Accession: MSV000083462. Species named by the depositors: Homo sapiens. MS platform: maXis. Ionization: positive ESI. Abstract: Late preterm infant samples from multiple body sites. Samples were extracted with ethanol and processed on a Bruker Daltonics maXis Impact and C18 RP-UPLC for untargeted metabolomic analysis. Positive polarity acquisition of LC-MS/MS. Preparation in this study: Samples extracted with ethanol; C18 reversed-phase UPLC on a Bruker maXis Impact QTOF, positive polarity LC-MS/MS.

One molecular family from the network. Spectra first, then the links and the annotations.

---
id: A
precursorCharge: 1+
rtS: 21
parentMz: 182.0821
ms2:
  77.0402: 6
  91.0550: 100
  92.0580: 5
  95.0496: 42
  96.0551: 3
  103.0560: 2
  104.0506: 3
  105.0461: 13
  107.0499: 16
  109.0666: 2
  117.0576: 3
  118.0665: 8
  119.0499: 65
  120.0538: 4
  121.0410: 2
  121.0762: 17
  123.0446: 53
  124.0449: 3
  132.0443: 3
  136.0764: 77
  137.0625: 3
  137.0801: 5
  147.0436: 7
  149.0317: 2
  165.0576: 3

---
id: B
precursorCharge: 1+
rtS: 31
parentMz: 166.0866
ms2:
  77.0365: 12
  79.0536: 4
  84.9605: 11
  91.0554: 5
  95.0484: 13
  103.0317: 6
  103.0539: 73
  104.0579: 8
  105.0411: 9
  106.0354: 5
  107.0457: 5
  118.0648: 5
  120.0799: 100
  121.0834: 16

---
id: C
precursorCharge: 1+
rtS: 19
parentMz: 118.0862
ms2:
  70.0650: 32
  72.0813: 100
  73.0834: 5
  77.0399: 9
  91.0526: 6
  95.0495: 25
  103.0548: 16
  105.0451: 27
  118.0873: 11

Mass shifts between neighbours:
B vs C: delta m/z 48.0004, +C4
A vs B: delta m/z 15.9955, +O

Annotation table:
B: C9H11NO2, seen as [M+H]+; assigned to Phenylalanine, NC(Cc1ccccc1)C(=O)O. Likely class: Carboxylic acids and derivatives.
C: Composition C5H12NO2+; not identified further.
A: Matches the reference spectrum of Tyrosine. Formula C9H11NO3, ion [M+H]+, structure NC(Cc1ccc(O)cc1)C(=O)O. Compound class: Organic acids and derivatives / Carboxylic acids and derivatives.
